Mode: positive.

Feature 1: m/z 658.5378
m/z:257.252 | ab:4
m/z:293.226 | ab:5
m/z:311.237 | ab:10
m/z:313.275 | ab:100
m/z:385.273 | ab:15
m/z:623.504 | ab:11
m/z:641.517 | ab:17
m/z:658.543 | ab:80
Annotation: Head-group and chain ions give diacylglycerol: DG 16:0_22:6, C41H68O5, [M+NH4]+. Retention time: 442 s.
Peaks:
  293.226 = C22H29+
  311.237 = C22H31O+
  313.275 = C19H37O3+
  385.273 = C25H37O3+
  623.504 = C41H67O4+
  641.517 = C41H69O5+
  658.543 = precursor

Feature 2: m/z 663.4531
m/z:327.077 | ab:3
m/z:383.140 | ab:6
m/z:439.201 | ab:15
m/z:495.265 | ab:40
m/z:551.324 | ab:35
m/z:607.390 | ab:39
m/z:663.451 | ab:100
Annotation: Neutral formula C42H63O4P ([M+H]+); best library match Tris(2,4-di-tert-butylphenyl)phosphate, SMILES CC(C)(C)c1ccc(OP(=O)(Oc2ccc(C(C)(C)C)cc2C(C)(C)C)Oc2ccc(C(C)(C)C)cc2C(C)(C)C)c(C(C)(C)C)c1. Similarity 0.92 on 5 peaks. Retention time: 458 s.
Peaks:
  383.140 = C22H24O4P+
  439.201 = C26H32O4P+
  495.265 = C30H40O4P+
  551.324 = C34H48O4P+
  607.390 = C38H56O4P+
  663.451 = precursor

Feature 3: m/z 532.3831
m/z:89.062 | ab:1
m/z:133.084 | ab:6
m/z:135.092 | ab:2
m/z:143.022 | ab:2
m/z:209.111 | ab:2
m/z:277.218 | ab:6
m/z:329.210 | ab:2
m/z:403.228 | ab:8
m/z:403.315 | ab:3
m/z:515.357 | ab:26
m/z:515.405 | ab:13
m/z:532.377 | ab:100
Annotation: Not annotated. Retention time: 460 s.

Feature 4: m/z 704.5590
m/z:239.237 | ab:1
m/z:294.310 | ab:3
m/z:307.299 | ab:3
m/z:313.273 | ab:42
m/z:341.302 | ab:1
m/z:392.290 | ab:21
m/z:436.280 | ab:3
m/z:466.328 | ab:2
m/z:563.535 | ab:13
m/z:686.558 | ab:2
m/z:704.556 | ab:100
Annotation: C39H79NO7P+; most likely C39H78NO7P as [M+H]+. No structure assigned. (p = 1.00). Retention time: 458 s.
Peaks:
  307.299 = C21H39O+
  313.273 = C19H37O3+
  392.290 = C20H43NO4P+
  436.280 = C21H43NO6P+
  704.556 = precursor

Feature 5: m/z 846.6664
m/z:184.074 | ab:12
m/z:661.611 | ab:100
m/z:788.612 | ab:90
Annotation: Unknown. Retention time: 444 s.

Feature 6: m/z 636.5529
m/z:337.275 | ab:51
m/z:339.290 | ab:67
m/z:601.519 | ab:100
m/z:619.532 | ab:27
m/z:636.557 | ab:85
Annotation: Head-group and chain ions give diacylglycerol: DG 18:1_18:2, C39H70O5, [M+NH4]+. Retention time: 456 s.
Peaks:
  337.275 = C21H37O3+
  339.290 = C21H39O3+
  601.519 = C39H69O4+
  619.532 = C39H71O5+
  636.557 = precursor

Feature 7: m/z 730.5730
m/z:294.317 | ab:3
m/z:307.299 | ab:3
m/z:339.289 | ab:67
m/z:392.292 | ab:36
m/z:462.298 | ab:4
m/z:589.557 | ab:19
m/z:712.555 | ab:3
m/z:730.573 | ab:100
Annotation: Ion formula C41H81NO7P+; adduct and structure open. Class: Glycerophospholipids. (p = 1.00). Retention time: 461 s.
Peaks:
  307.299 = C21H39O+
  339.289 = C21H39O3+
  462.298 = C23H45NO6P+
  589.557 = C39H73O3+
  730.573 = precursor

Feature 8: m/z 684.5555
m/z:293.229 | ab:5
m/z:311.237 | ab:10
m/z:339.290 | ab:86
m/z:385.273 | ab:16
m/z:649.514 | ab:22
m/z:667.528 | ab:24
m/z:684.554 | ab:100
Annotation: Lipid: DG 18:1_22:6 (C43H70O5, [M+NH4]+). Double-bond positions are not determined. Retention time: 451 s.
Peaks:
  311.237 = C22H31O+
  339.290 = C21H39O3+
  385.273 = C25H37O3+
  649.514 = C43H69O4+
  667.528 = C43H71O5+
  684.554 = precursor

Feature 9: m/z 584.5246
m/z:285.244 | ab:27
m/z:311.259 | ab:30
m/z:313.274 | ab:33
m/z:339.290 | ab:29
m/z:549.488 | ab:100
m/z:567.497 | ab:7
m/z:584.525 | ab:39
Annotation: DG 32:1, C35H66O5, [M+NH4]+; diacylglycerol by its class-specific fragments. Retention time: 445 s.
Peaks:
  285.244 = C17H33O3+
  311.259 = C19H35O3+
  313.274 = C19H37O3+
  339.290 = C21H39O3+
  549.488 = C35H65O4+
  567.497 = C35H67O5+
  584.525 = precursor

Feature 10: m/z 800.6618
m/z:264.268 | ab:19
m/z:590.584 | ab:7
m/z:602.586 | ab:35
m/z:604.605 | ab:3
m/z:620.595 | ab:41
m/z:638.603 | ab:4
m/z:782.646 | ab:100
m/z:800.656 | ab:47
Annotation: C46H90NO9+; most likely C46H89NO9 as [M+H]+. No structure assigned. Class: Fatty Acyls. (p = 1.00). Retention time: 459 s.
Peaks:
  264.268 = C18H34N+
  590.584 = C39H76NO2+
  602.586 = C40H76NO2+
  620.595 = C40H78NO3+
  782.646 = C46H88NO8+
  800.656 = precursor

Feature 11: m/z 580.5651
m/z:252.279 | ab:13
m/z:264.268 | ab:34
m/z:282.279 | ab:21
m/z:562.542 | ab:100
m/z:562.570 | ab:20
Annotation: Head-group and chain ions give ceramide: Cer 18:1;O2/19:0, C37H73NO3, [M+H]+. Double-bond positions are not determined. Retention time: 463 s.
Peaks:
  264.268 = C18H34N+
  282.279 = C18H36NO+

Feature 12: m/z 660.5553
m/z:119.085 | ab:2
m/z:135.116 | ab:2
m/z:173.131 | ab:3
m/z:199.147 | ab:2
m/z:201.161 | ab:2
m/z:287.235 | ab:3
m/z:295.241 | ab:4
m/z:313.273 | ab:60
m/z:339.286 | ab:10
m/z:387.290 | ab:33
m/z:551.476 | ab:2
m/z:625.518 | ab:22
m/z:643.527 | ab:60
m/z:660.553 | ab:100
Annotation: DG 16:0_22:5, C41H70O5, [M+NH4]+; diacylglycerol by its class-specific fragments. Retention time: 454 s.
Peaks:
  287.235 = C20H31O+
  295.241 = C22H31+
  313.273 = C19H37O3+
  387.290 = C25H39O3+
  625.518 = C41H69O4+
  643.527 = C41H71O5+
  660.553 = precursor

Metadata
Sample origin: Rattus norvegicus
Material: isolated skeletal muscle mitochondria (gastrocnemius)
Treatment: rest (no exercise)
Method: positive mode
Strain: low capacity runner (LCR)
Title: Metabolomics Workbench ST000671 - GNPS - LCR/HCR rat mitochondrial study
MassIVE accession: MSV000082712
